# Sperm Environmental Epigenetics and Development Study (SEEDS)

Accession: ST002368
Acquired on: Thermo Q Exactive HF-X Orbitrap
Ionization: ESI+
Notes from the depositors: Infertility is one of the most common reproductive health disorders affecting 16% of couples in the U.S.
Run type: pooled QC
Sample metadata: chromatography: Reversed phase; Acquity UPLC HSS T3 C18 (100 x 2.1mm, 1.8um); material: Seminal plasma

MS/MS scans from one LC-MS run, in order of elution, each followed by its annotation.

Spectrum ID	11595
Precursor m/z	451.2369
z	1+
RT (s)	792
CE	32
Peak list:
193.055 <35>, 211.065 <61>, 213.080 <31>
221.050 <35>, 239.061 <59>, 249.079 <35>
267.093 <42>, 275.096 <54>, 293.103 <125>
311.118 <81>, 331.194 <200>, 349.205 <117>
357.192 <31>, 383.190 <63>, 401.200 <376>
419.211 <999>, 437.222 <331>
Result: No confident match or formula.

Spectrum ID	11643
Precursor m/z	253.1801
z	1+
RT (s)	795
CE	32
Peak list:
57.070 <105> <C4H9+>, 84.960 <166>, 97.028 <63> <C5H5O2+>
98.984 <178>, 109.101 <38>, 123.044 <67> <C7H7O2+>
141.055 <376> <C7H9O3+>, 163.006 <44>, 175.006 <50>
179.107 <153> <C11H15O2+>, 197.117 <999> <C11H17O3+>, 206.926 <36>
221.152 <44>, 238.947 <73>, 253.181 <252> <precursor>
Result: C15H25O3+; most likely C15H24O3 as [M+H]+. No structure assigned. (p = 0.90).
Chance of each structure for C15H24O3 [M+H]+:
  5,7-ditert-butyl-8-oxabicyclo[3.2.1]octane-3,6-dione, CC(C)(C)C1C(=O)C2(C(C)(C)C)CC(=O)CC1O2 (0.09)
  CC(C)(C)CC(=O)C=CC=CC(=O)OC(C)(C)C (in silico) (0.04)
  not listed (0.87)

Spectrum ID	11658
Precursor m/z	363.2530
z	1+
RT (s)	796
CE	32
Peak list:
99.079 <593>, 119.086 <527> <C9H11+>, 326.093 <501>
327.232 <999> <C22H31O2+>
Result: The ion is C22H35O4+. (p = 0.95)

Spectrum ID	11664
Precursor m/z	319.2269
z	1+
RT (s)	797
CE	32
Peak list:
67.935 <35>, 81.070 <34>, 84.938 <39>
93.070 <36>, 95.086 <41> <C7H11+>, 105.071 <50> <C8H9+>
119.086 <50> <C9H11+>, 129.071 <34>, 131.087 <63>
133.065 <138> <C9H9O+>, 145.102 <35>, 147.081 <66> <C10H11O+>
161.134 <49>, 171.118 <46> <C13H15+>, 185.134 <59>
191.143 <51> <C13H19O+>, 201.867 <41>, 202.873 <190>
203.143 <121> <C14H19O+>, 203.882 <45>, 218.868 <210>
219.873 <42>, 220.884 <224>, 221.885 <34>
255.212 <55> <C19H27+>, 273.221 <175> <C19H29O+>, 283.206 <180> <C20H27O+>
301.136 <36>, 301.216 <999> <C20H29O2+>, 304.939 <103>
319.231 <280>
Result: The ion is C20H31O3+. (p = 1.00).
Chance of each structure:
  PGB1, CCCCCC(O)C=CC1=C(CCCCCCC(=O)O)C(=O)CC1 as [M+H-H2O]+ (0.46)
  alprostadil, CCCCCC(O)C=CC1C(O)CC(=O)C1CCCCCCC(=O)O as [M+H-2H2O]+ (0.12)
  CCCCCC(O)C=CC1=C(CCCCCCC(=O)O)CCC1=O as [M+H-H2O]+ (0.10)
  CCCCCC1C(=O)C=CC1C=CC(O)CCCCCCC(=O)O as [M+H-H2O]+ (0.04)
  CCCCCC1=C(C=CC(O)CCCCCCC(=O)O)C(=O)CC1 as [M+H-H2O]+ (0.03)
  not listed (0.25)

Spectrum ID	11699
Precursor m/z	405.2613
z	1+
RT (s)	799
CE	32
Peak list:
80.948 <5>, 343.223 <8> <C20H32NaO3+>, 373.191 <6>
387.252 <82> <C22H36NaO4+>, 405.262 <999> <precursor>
Result: The ion is C22H38NaO5+. (p = 0.99).
Chance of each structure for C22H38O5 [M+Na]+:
  misoprostol, CCCCC(C)(O)CC=CC1C(O)CC(=O)C1CCCCCCC(=O)OC (0.16)
  15(R)-15-methyl Prostaglandin F2-alpha methyl ester, CCCCCC(C)(O)C=CC1C(O)CC(O)C1CC=CCCCC(=O)OC (0.07)
  CCCCC(C)(O)CC=CC1C(O)CC(=O)C1CCCCCCC(=O)CO (0.05)
  not listed (0.72)

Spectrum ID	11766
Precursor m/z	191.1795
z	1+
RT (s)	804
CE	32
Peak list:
83.086 <101> <C6H11+>, 93.070 <47> <C7H9+>, 107.086 <126> <C8H11+>
119.085 <66> <C9H11+>, 121.101 <216> <C9H13+>, 126.926 <32>
127.956 <77>, 135.117 <999> <C10H15+>, 145.966 <60>
149.132 <97> <C11H17+>, 191.180 <398> <precursor>
Result: The ion is C14H23+. (p = 1.00)

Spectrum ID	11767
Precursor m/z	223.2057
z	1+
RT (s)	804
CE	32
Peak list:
57.070 <80> <C4H9+>, 59.049 <83> <C3H7O+>, 69.070 <32> <C5H9+>
73.065 <252> <C4H9O+>, 83.086 <54> <C6H11+>, 84.960 <38>
93.070 <31> <C7H9+>, 95.085 <30> <C7H11+>, 107.086 <115> <C8H11+>
109.101 <31> <C8H13+>, 111.080 <26> <C7H11O+>, 115.112 <78> <C7H15O+>
119.085 <17>, 121.102 <128> <C9H13+>, 125.096 <35> <C8H13O+>
135.117 <546> <C10H15+>, 137.133 <22> <C10H17+>, 139.112 <159> <C9H15O+>
149.132 <48> <C11H17+>, 167.143 <151> <C11H19O+>, 181.159 <72> <C12H21O+>
191.179 <176> <C14H23+>, 207.033 <89>, 209.015 <23>
223.206 <999> <precursor>
Result: The ion is C15H27O+. (p = 1.00)

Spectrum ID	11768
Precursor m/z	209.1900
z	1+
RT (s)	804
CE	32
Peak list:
55.055 <11> <C4H7+>, 57.070 <40> <C4H9+>, 59.049 <24> <C3H7O+>
69.070 <18> <C5H9+>, 71.086 <13> <C5H11+>, 81.069 <16> <C6H9+>
83.085 <58> <C6H11+>, 84.960 <46>, 85.064 <20> <C5H9O+>
85.101 <51> <C6H13+>, 90.036 <5>, 93.069 <21> <C7H9+>
95.086 <118> <C7H11+>, 97.064 <24> <C6H9O+>, 97.101 <15> <C7H13+>
99.080 <14> <C6H11O+>, 107.085 <59> <C8H11+>, 109.101 <71> <C8H13+>
111.081 <37> <C7H11O+>, 113.095 <8>, 114.984 <5>
121.101 <54> <C9H13+>, 123.117 <18> <C9H15+>, 125.096 <136> <C8H13O+>
135.117 <138> <C10H15+>, 139.112 <24> <C9H15O+>, 149.133 <23> <C11H17+>
151.149 <31> <C11H19+>, 153.128 <167> <C10H17O+>, 153.156 <10>
158.974 <12>, 167.143 <41> <C11H19O+>, 176.986 <16>
191.181 <42> <C14H23+>, 197.014 <6>, 209.190 <999> <precursor>
Result: The ion is C14H25O+. (p = 1.00)
